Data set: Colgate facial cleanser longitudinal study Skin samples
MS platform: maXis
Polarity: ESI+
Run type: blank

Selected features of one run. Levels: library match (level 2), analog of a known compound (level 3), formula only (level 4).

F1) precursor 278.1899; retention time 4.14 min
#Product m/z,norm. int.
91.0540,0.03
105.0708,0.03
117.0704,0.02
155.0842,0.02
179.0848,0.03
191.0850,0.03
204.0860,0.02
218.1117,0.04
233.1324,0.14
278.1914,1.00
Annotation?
Ion formula C20H24N+; adduct and structure open. Class: Dibenzocycloheptenes.
Peak formulas, by exact mass: 278.1914 = C20H24N+ precursor; 233.1324 = C18H17+; 191.0850 = C15H11+; 179.0848 = C14H11+; 155.0842 = C12H11+; 117.0704 = C9H9+; 105.0708 = C8H9+; 91.0540 = C7H7+

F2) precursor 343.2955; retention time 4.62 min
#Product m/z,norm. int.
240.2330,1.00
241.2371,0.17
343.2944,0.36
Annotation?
Ion formula C19H39N2O3+; adduct and structure open. Class: Carboxylic acids and derivatives.
Peak formulas, by exact mass: 343.2944 = C19H39N2O3+ precursor; 240.2330 = C15H30NO+

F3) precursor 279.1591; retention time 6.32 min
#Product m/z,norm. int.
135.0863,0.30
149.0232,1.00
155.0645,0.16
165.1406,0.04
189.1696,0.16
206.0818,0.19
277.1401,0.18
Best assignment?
C16H23O4+; most likely C16H22O4 as [M+H]+. No structure assigned. Class: Benzene and substituted derivatives.
Peak formulas, by exact mass: 149.0232 = C8H5O3+
Candidates for C16H22O4 [M+H]+, with the chance of each: Diisobutyl phthalate, CC(C)COC(=O)c1ccccc1C(=O)OCC(C)C 13%; Octyl hydrogen phthalate, CCCCCCCCOC(=O)c1ccccc1C(=O)O 4%; Dibutyl phthalate, CCCCOC(=O)c1ccccc1C(=O)OCCCC 3%; other 80%

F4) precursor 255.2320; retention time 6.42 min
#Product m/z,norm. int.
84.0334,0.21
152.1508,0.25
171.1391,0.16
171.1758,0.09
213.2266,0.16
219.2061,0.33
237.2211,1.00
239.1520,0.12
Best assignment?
C16H31O2+; most likely C16H30O2 as [M+H]+. No structure assigned.
Peak formulas, by exact mass: 237.2211 = C16H29O+; 171.1391 = C10H19O2+

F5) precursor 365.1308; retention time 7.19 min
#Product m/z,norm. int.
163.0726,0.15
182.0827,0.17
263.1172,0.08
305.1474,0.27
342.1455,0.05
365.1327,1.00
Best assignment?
CCc1c(C(=O)NNC(=O)C(O)c2cc(F)cc(F)c2)ccc(O)c1C; C18H18F2N2O4, [M+H]+. No standard was run.
Peak formulas, by exact mass: 365.1327 = C18H19F2N2O4+ precursor; 182.0827 = C6H13FNO4+
Candidates for C18H18F2N2O4 [M+H]+, with the chance of each: CCc1c(C(=O)NNC(=O)C(O)c2cc(F)cc(F)c2)ccc(O)c1C 91%; other 9%

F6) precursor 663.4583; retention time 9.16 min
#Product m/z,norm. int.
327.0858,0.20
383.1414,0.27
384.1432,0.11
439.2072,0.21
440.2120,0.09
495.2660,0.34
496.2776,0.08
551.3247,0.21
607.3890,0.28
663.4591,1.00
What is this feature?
Level 3: C42H63O4P | [M+H]+ | Tris(2,4-di-tert-butylphenyl)phosphate or isomer | CC(C)(C)c1ccc(OP(=O)(Oc2ccc(C(C)(C)C)cc2C(C)(C)C)Oc2ccc(C(C)(C)C)cc2C(C)(C)C)c(C(C)(C)C)c1. (Organic acids and derivatives > Organic phosphoric acids and derivatives).
Peak formulas, by exact mass: 663.4591 = C42H64O4P+ precursor; 607.3890 = C38H56O4P+; 551.3247 = C34H48O4P+; 495.2660 = C30H40O4P+; 383.1414 = C22H24O4P+
